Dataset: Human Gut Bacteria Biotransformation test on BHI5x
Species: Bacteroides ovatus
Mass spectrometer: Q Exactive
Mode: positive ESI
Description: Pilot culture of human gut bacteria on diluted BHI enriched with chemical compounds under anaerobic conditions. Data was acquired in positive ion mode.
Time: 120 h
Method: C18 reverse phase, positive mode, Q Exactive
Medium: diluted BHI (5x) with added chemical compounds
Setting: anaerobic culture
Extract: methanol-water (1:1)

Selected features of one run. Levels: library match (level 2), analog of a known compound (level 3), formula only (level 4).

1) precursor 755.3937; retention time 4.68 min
70.0655	100	C4H8N+
86.0966	43	C5H12N+
167.0817	18	C8H11N2O2+
183.1491	13	C10H19N2O+
184.1082	19	C8H14N3O2+
195.0766	9	C9H11N2O3+
211.1445	4	C11H19N2O2+
212.1032	76	C9H14N3O3+
229.1551	99	C11H21N2O3+
440.2509	18
Best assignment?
C33H55N8O12+; most likely C33H54N8O12 as [M+H]+. No structure assigned. Likely class: Peptidomimetics. Confidence 0.99.
Possible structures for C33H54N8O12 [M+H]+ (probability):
CCC(C)C(NC(=O)C1CCCN1C(=O)C(CC(N)=O)NC(=O)C1CCCN1C(=O)C(NC(=O)C(CC(=O)O)NC(=O)C(N)CO)C(C)CC)C(=O)O (in silico): 10%
none of these: 90%

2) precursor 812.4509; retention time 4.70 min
70.0656	65	C4H8N+
86.0966	100	C5H12N+
102.0553	31	C4H8NO2+
197.1285	68	C10H17N2O2+
214.1552	37	C10H20N3O2+
225.1239	30	C11H17N2O3+
230.1136	73	C9H16N3O4+
242.1500	36	C11H20N3O3+
243.1342	36	C11H19N2O4+
371.1933	33
Best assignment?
C36H62N9O12+; most likely C36H61N9O12 as [M+H]+. No structure assigned. Confidence 0.98.

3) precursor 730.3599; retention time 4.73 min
70.0655	100	C4H8N+
84.0810	15	C5H10N+
91.8895	6
129.1023	20	C6H13N2O+
130.0865	6	C6H12NO2+
147.1132	13	C6H15N2O2+
167.0817	6	C8H11N2O2+
217.1335	17	C13H17N2O+
226.1553	14	C11H20N3O2+
244.1658	28	C11H22N3O3+
Annotation?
Ion formula C35H52N7O8S+; adduct and structure open. Likely class: Polypeptides. Confidence 0.99.

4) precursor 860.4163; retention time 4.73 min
70.0656	49	C4H8N+
86.0603	39	C4H8NO+
143.0816	23	C6H11N2O2+
155.0818	13	C7H11N2O2+
171.0769	53	C7H11N2O3+
188.1029	28	C7H14N3O3+
203.1026	100	C8H15N2O4+
260.1248	14
284.1599	11	C13H22N3O4+
373.1728	58
What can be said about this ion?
C39H58N9O13+; most likely C39H57N9O13 as [M+H]+. No structure assigned. Likely class: Polypeptides. Confidence 0.94.

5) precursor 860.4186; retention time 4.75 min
70.0655	40	C4H8N+
86.0602	32	C4H8NO+
86.0966	11	C5H12N+
91.8876	15
143.0819	17	C6H11N2O2+
171.0765	74	C7H11N2O3+
188.1027	26	C7H14N3O3+
203.1028	100	C8H15N2O4+
284.1601	11	C13H22N3O4+
373.1726	70
What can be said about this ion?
C39H58N9O13+; most likely C39H57N9O13 as [M+H]+. No structure assigned. Likely class: Polypeptides. Confidence 0.94.

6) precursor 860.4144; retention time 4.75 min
70.0656	63	C4H8N+
86.0604	32	C4H8NO+
86.0967	19	C5H12N+
127.0867	13	C6H11N2O+
143.0816	26	C6H11N2O2+
171.0766	66	C7H11N2O3+
188.1031	22	C7H14N3O3+
203.1027	100	C8H15N2O4+
284.1615	11
373.1716	71
Identity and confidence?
C39H58N9O13+; most likely C39H57N9O13 as [M+H]+. No structure assigned. Likely class: Polypeptides. Confidence 0.95.

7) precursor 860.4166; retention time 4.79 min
70.0656	50	C4H8N+
86.0604	34	C4H8NO+
120.0813	10	C8H10N+
143.0816	22	C6H11N2O2+
171.0768	67	C7H11N2O3+
188.1028	25	C7H14N3O3+
203.1028	100	C8H15N2O4+
256.1673	11
260.1250	15
373.1728	64
Annotation?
C39H58N9O13+; most likely C39H57N9O13 as [M+H]+. No structure assigned. Likely class: Polypeptides. Confidence 0.95.

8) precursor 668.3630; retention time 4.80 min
70.0655	93	C4H8N+
86.0966	4	C5H12N+
167.0816	13	C8H11N2O2+
184.1084	13	C8H14N3O2+
195.0767	9	C9H11N2O3+
201.1235	9	C9H17N2O3+
212.1032	59	C9H14N3O3+
229.1550	100	C11H21N2O3+
309.1452	4
440.2512	20	C20H34N5O6+
Which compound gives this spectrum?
C30H50N7O10+; most likely C30H49N7O10 as [M+H]+. No structure assigned. Confidence 1.00.

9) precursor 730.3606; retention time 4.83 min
70.0655	100	C4H8N+
84.0810	15	C5H10N+
101.1075	4	C5H13N2+
129.1022	18	C6H13N2O+
130.0866	6	C6H12NO2+
147.1132	13	C6H15N2O2+
167.0819	6	C8H11N2O2+
217.1336	21	C13H17N2O+
226.1557	11	C11H20N3O2+
244.1662	32	C11H22N3O3+
Best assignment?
Ion formula C35H52N7O8S+; adduct and structure open. Likely class: Polypeptides. Confidence 0.99.

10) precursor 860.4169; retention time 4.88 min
70.0655	42	C4H8N+
86.0602	32	C4H8NO+
86.0967	13	C5H12N+
120.0808	12	C8H10N+
143.0817	21	C6H11N2O2+
171.0766	73	C7H11N2O3+
188.1035	25	C7H14N3O3+
203.1028	100	C8H15N2O4+
260.1245	15	C10H18N3O5+
373.1722	59	C15H25N4O7+
Identity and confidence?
Ion formula C39H58N9O13+; adduct and structure open. Likely class: Polypeptides. Confidence 0.97.

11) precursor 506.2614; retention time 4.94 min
70.0654	11	C4H8N+
86.0602	65	C4H8NO+
86.0966	10	C5H12N+
120.0809	19	C8H10N+
143.0819	21	C6H11N2O2+
171.0766	41	C7H11N2O3+
177.1026	11	C10H13N2O+
189.0877	4	C7H13N2O4+
189.1237	7	C8H17N2O3+
302.1715	100	C13H24N3O5+
What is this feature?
C24H36N5O7+; most likely C24H35N5O7 as [M+H]+. No structure assigned. Likely class: Carboxylic acids and derivatives. Confidence 0.99.

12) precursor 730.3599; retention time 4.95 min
70.0655	100	C4H8N+
84.0810	12	C5H10N+
86.0967	4
129.1024	17	C6H13N2O+
130.0863	5	C6H12NO2+
147.1131	13	C6H15N2O2+
167.0822	6	C8H11N2O2+
217.1343	20	C13H17N2O+
226.1555	10	C11H20N3O2+
244.1658	26	C11H22N3O3+
Which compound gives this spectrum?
Ion formula C35H52N7O8S+; adduct and structure open. Likely class: Polypeptides. Confidence 0.99.

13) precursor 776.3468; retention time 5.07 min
70.0291	14	C3H4NO+
70.0655	69	C4H8N+
136.0759	42	C8H10NO+
159.0767	25	C6H11N2O3+
197.1287	23	C10H17N2O2+
203.1028	100	C8H15N2O4+
225.1235	11	C11H17N2O3+
366.1680	7	C18H20N7O2+
383.1917	6	C16H31O10+
411.1882	27	C18H27N4O7+
Which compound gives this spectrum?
Ion formula C35H50N7O13+; adduct and structure open. Likely class: Polypeptides. Confidence 0.96.

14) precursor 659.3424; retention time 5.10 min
70.0656	100	C4H8N+
86.0969	11	C5H12N+
120.0808	19	C8H10N+
141.1024	23	C7H13N2O+
169.0976	23	C8H13N2O2+
199.1074	14	C9H15N2O3+
226.1195	6	C10H16N3O3+
227.1030	20	C10H15N2O4+
229.1195	8
344.1822	21	C15H26N3O6+
Annotation?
C32H47N6O9+; most likely C32H46N6O9 as [M+H]+. No structure assigned. Likely class: Carboxylic acids and derivatives. Confidence 0.98.
Possible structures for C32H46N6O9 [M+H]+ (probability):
CC(N)C(=O)N1CCCC1C(=O)NC(Cc1ccccc1)C(=O)N1CCCC1C(=O)NC(CCC(=O)O)C(=O)NC(C(=O)O)C(C)C (in silico): 24%
none of these: 76%

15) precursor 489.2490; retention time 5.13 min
70.0656	39	C4H8N+
72.0811	16	C4H10N+
86.0965	8	C5H12N+
91.8899	3
116.0708	26	C5H10NO2+
120.0809	18	C8H10N+
154.0737	3
217.1337	7	C13H17N2O+
245.1288	100	C14H17N2O2+
436.2735	2
Best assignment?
Ion formula C28H33N4O4+; adduct and structure open. Likely class: Carboxylic acids and derivatives. Confidence 0.99.

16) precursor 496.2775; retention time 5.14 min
70.0655	100	C4H8N+
72.0811	3
183.0766	6	C8H11N2O3+
183.1494	36	C10H19N2O+
211.1446	3
238.1193	2
266.1138	25	C12H16N3O4+
328.2235	3
351.2031	48	C17H27N4O4+
379.1981	8	C18H27N4O5+
What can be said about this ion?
C23H38N5O7+; most likely C23H37N5O7 as [M+H]+. No structure assigned. Likely class: Polypeptides. Confidence 0.94.
Possible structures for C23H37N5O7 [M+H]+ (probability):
CCC(C)C(NC(=O)C1CCCN1C(=O)CNC(=O)C1CCC(=O)N1)C(=O)NC(C(=O)O)C(C)C (in silico): 8%
CC(C)CC(NC(=O)C1CCCN1C(=O)CNC(=O)C1CCC(=O)N1)C(=O)NC(C(=O)O)C(C)C (in silico): 6%
none of these: 86%

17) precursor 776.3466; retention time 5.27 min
70.0655	64	C4H8N+
86.0965	9	C5H12N+
136.0758	38	C8H10NO+
197.1289	20	C10H17N2O2+
203.1028	100	C8H15N2O4+
225.1236	11	C11H17N2O3+
340.1516	21
366.1626	7	C12H24N5O8+
383.1929	14	C17H27N4O6+
411.1896	22
Which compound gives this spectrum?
C35H50N7O13+; most likely C35H49N7O13 as [M+H]+. No structure assigned. Likely class: Polypeptides. Confidence 0.92.
Possible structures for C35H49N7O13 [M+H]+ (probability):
CC(C)CC(NC(=O)C1CCC(=O)N1)C(=O)NC(CC(=O)O)C(=O)NC(C)C(=O)NC(Cc1ccc(O)cc1)C(=O)N1CCCC1C(=O)NC(CO)C(=O)O (in silico): 13%
CCC(C)C(NC(=O)C1CCC(=O)N1)C(=O)NC(CC(=O)O)C(=O)NC(C)C(=O)NC(Cc1ccc(O)cc1)C(=O)N1CCCC1C(=O)NC(CO)C(=O)O (in silico): 5%
none of these: 82%

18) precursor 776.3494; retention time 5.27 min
70.0655	65	C4H8N+
86.0964	12	C5H12N+
91.8874	10
136.0761	27	C8H10NO+
197.1286	17	C10H17N2O2+
203.1029	100	C8H15N2O4+
225.1238	14	C11H17N2O3+
340.1512	25
411.1881	21	C18H27N4O7+
640.6850	6
Best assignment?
C35H50N7O13+; most likely C35H49N7O13 as [M+H]+. No structure assigned. Likely class: Polypeptides. Confidence 0.92.
Possible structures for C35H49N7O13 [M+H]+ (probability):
CC(C)CC(NC(=O)C1CCC(=O)N1)C(=O)NC(CC(=O)O)C(=O)NC(C)C(=O)NC(Cc1ccc(O)cc1)C(=O)N1CCCC1C(=O)NC(CO)C(=O)O (in silico): 13%
CCC(C)C(NC(=O)C1CCC(=O)N1)C(=O)NC(CC(=O)O)C(=O)NC(C)C(=O)NC(Cc1ccc(O)cc1)C(=O)N1CCCC1C(=O)NC(CO)C(=O)O (in silico): 5%
none of these: 82%

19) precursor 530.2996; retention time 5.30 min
70.0655	73	C4H8N+
86.0966	3
120.0809	15	C8H10N+
127.0868	34	C6H11N2O+
155.0817	32	C7H11N2O2+
183.1496	4	C10H19N2O+
217.1336	3
229.1551	100	C11H21N2O3+
302.1498	5	C16H20N3O3+
376.2253	3
Annotation?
C27H40N5O6+; most likely C27H39N5O6 as [M+H]+. No structure assigned. Likely class: Polypeptides. Confidence 0.99.
Possible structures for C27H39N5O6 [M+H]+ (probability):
CCC(C)C(NC(=O)C1CCCN1C(=O)C(Cc1ccccc1)NC(=O)C1CCCN1C(=O)CN)C(=O)O: 49%
CC(C)CC(NC(=O)C1CCCN1C(=O)C(Cc1ccccc1)NC(=O)C1CCCN1C(=O)CN)C(=O)O: 21%
none of these: 30%

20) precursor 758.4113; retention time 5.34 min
70.0655	100	C4H8N+
72.0814	6	C4H10N+
120.0814	5	C8H10N+
171.1137	6	C8H15N2O2+
199.1079	27	C9H15N2O3+
217.1339	26	C13H17N2O+
227.1029	35	C10H15N2O4+
229.1187	13	C10H17N2O4+
245.1309	10
344.1817	45	C15H26N3O6+
What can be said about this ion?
Ion formula C37H56N7O10+; adduct and structure open. Likely class: Carboxylic acids and derivatives. Confidence 0.99.

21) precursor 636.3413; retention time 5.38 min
70.0655	100	C4H8N+
86.0967	13	C5H12N+
116.0706	20	C5H10NO2+
120.0808	27	C8H10N+
136.0760	14	C8H10NO+
233.1288	91	C13H17N2O2+
233.1633	14
261.1238	62	C14H17N2O3+
279.1344	10	C14H19N2O4+
376.1874	26	C19H26N3O5+
Annotation?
C34H46N5O7+; most likely C34H45N5O7 as [M+H]+. No structure assigned. Confidence 1.00.
Possible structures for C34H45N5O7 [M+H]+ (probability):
CCC(C)C(NC(=O)C(N)Cc1ccccc1)C(=O)N1CCCC1C(=O)NC(Cc1ccc(O)cc1)C(=O)N1CCCC1C(=O)O (in silico): 7%
CC(C)CC(NC(=O)C(N)Cc1ccccc1)C(=O)N1CCCC1C(=O)NC(Cc1ccc(O)cc1)C(=O)N1CCCC1C(=O)O (in silico): 3%
none of these: 90%

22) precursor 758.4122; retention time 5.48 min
70.0655	100	C4H8N+
72.0812	6	C4H10N+
171.1131	5	C8H15N2O2+
199.1079	27	C9H15N2O3+
217.1339	31	C13H17N2O+
227.1030	36	C10H15N2O4+
229.1181	13	C10H17N2O4+
245.1291	8	C14H17N2O2+
268.1661	6	C13H22N3O3+
344.1819	47	C15H26N3O6+
What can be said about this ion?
Ion formula C37H56N7O10+; adduct and structure open. Likely class: Carboxylic acids and derivatives. Confidence 0.99.

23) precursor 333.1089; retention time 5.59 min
197.1080	48	C13H13N2+
199.0863	37	C12H11N2O+
213.1019	35	C13H13N2O+
215.1178	63	C13H15N2O+
223.0867	77	C14H11N2O+
225.1026	100	C14H13N2O+
241.0974	93	C14H13N2O2+ (loss of C2H4O4)
243.1130	81	C14H15N2O2+ (loss of C2H2O4)
269.0927	46	C15H13N2O3+ (loss of CH2O2 + H2O)
333.1080	72	C16H17N2O6+ (precursor)
What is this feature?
C16H17N2O6+; most likely C16H16N2O6 as [M+H]+. No structure assigned. Confidence 0.88.

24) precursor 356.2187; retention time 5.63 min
70.0655	12	C4H8N+
84.0446	10	C4H6NO+
86.0966	100	C5H12N+
116.0707	23	C5H10NO2+
120.0811	2
129.0661	11	C5H9N2O2+
132.1020	62	C6H14NO2+
154.1590	3
197.1286	35	C10H17N2O2+
229.1558	3
Annotation?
Ion formula C17H30N3O5+; adduct and structure open. Confidence 1.00.

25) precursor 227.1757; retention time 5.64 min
69.0705	3
70.0656	12	C4H8N+
86.0966	100	C5H12N+
98.0966	3
114.0913	9	C6H12NO+
154.1592	8	C10H20N+ (loss of C2H3NO2)
181.1332	2
182.1543	25	C11H20NO+ (loss of CH3NO)
199.1810	12	C11H23N2O+ (loss of CO)
227.1756	65	C12H23N2O2+ (precursor)
Identity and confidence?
Ion formula C12H23N2O2+; adduct and structure open. Likely class: Carboxylic acids and derivatives. Confidence 1.00.

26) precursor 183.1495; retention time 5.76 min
57.0704	16	C4H9+
72.0812	100	C4H10N+
83.0494	3
100.0758	30	C5H10NO+ (loss of C5H9N)
113.9638	5
156.1385	9	C9H18NO+ (loss of HCN)
Which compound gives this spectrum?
Ion formula C10H19N2O+; adduct and structure open. Confidence 1.00.

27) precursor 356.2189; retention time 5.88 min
84.0446	9	C4H6NO+
86.0966	100	C5H12N+
129.0662	3
132.1021	77	C6H14NO2+
141.0659	4
197.1287	34	C10H17N2O2+
225.1237	4	C11H17N2O3+
What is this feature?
Ion formula C17H30N3O5+; adduct and structure open. Confidence 1.00.

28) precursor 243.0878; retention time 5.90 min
172.0871	12	C10H10N3+ (loss of C2HNO2)
174.1030	1
190.0973	1
198.0658	1	C11H8N3O+ (loss of CH3NO)
200.0820	3	C11H10N3O+ (loss of HNCO)
216.0771	11	C11H10N3O2+ (loss of HCN)
218.0924	1
243.0880	100	C12H11N4O2+ (precursor)
Annotation?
[M+H]+, C12H10N4O2, Cc1cc2nc3nc(O)nc(O)c3nc2cc1C, lumichrome [level 2]. Compound class: Pteridines and derivatives.

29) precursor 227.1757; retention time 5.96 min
72.0449	3
86.0966	100	C5H12N+
90.9768	3
98.0968	3
114.0915	11	C6H12NO+
154.1592	7	C10H20N+ (loss of C2H3NO2)
182.1542	38	C11H20NO+ (loss of CH3NO)
199.1805	9	C11H23N2O+ (loss of CO)
227.1757	66	C12H23N2O2+ (precursor)
What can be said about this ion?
Ion formula C12H23N2O2+; adduct and structure open. Likely class: Carboxylic acids and derivatives. Confidence 1.00.

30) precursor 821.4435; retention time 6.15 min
70.0655	100	C4H8N+
86.0964	11	C5H12N+
127.0865	13	C6H11N2O+
169.1339	79	C9H17N2O+
215.1402	52	C10H19N2O3+
272.1610	13	C12H22N3O4+
338.1365	15	C16H16N7O2+
385.2438	9
409.2088	14
437.2030	15
Annotation?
C38H61N8O12+; most likely C38H60N8O12 as [M+H]+. No structure assigned. Likely class: Polypeptides. Confidence 0.96.
Possible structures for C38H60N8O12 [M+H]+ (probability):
CC(C)CC(NC(=O)C(NC(=O)C1CCCN1C(=O)C(CCC(=O)O)NC(=O)C1CCC(=O)N1)C(C)C)C(=O)NCC(=O)N1CCCC1C(=O)NC(C(=O)O)C(C)C (in silico): 19%
none of these: 81%

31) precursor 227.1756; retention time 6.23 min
72.0448	3
86.0966	100	C5H12N+
98.0966	3
114.0915	13	C6H12NO+
154.1593	14	C10H20N+ (loss of C2H3NO2)
182.1542	36	C11H20NO+ (loss of CH3NO)
199.1808	14	C11H23N2O+ (loss of CO)
227.1757	73	C12H23N2O2+ (precursor)
Annotation?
Ion formula C12H23N2O2+; adduct and structure open. Likely class: Carboxylic acids and derivatives. Confidence 1.00.

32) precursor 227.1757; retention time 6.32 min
72.0448	4
86.0966	100	C5H12N+
98.0965	3
114.0915	13	C6H12NO+
154.1592	16	C10H20N+ (loss of C2H3NO2)
182.0970	3
182.1542	38	C11H20NO+ (loss of CH3NO)
199.1808	16	C11H23N2O+ (loss of CO)
210.0917	4
227.1757	79	C12H23N2O2+ (precursor)
Which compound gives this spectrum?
Ion formula C12H23N2O2+; adduct and structure open. Likely class: Carboxylic acids and derivatives. Confidence 1.00.

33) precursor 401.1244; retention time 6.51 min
111.0446	6	C6H7O2+
116.0711	6
139.0391	38	C7H7O3+
215.0713	7	C13H11O3+
216.0780	8
221.0819	6	C12H13O4+
231.0657	11	C13H11O4+
249.0761	100	C13H13O5+
259.0613	4	C14H11O5+
355.1187	8	C20H19O6+ (loss of CH2O2)
What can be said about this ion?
C21H21O8+; most likely C21H20O8 as [M+H]+. No structure assigned. Confidence 0.97.

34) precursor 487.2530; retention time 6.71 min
70.0655	34	C4H8N+
86.0966	62	C5H12N+
116.0707	100	C5H10NO2+
120.0807	6	C8H10N+
215.1393	5	C10H19N2O3+
229.1548	12	C11H21N2O3+
231.1132	6	C13H15N2O2+
263.1401	2
273.1607	3
What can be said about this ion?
Formula only (level 4): C23H33F3N4O4, [M+H]+.

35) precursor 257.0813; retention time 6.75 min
95.0492	17	C6H7O+ from *c1ccc(O)cc1
107.0492	22	C7H7O+
121.0647	2	C8H9O+
123.0441	100	C7H7O2+
135.0442	15	C8H7O2+
137.0234	7	C7H5O3+
163.0391	56	C9H7O3+ from *C1COc2cc(O)ccc2C1=O
229.0866	3	C14H13O3+ (loss of CO)
257.0810	71	C15H13O4+ (precursor)
Annotation?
[M+H]+ of Dihydrodaidzein (C15H12O4); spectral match. C1(=O)c2ccc(O)cc2OCC1c1ccc(O)cc1. Class: Phenylpropanoids and polyketides > Isoflavonoids.

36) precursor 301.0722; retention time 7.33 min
141.0186	4	C6H5O4+
165.0184	88	C8H5O4+
179.0343	2
183.0290	100	C8H7O5+
191.0343	5	C10H7O4+
301.0707	28	C16H13O6+ (precursor)
What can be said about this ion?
Ion formula C16H13O6+; adduct and structure open. Confidence 1.00.

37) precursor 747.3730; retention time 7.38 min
70.0655	100	C4H8N+
86.0966	26	C5H12N+
116.0706	12	C5H10NO2+
136.0759	8	C8H10NO+
233.1050	3
233.1288	76	C13H17N2O2+
261.1236	28	C14H17N2O3+
279.1353	3
376.1882	11
469.2473	2
Best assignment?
Ion formula C39H51N6O9+; adduct and structure open. Likely class: Polypeptides. Confidence 0.98.

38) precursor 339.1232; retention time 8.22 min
131.0496	15	C9H7O+
145.0287	20	C9H5O2+
147.0442	100	C9H7O2+ coumaroyl acylium
151.0762	9	C9H11O2+
175.0760	10	C11H11O2+
177.0548	89	C10H9O3+ feruloyl acylium
223.0757	26	C15H11O2+
245.0820	8
255.1018	84	C16H15O3+ (loss of C4H4O2)
339.1234	34	C20H19O5+ (precursor)
Identity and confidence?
[M+H]+, C20H18O5, COc1cc(C=CC(=O)CC(=O)C=Cc2ccc(O)cc2)ccc1O, Demethoxycurcumin [level 2]. Class: Diarylheptanoids.
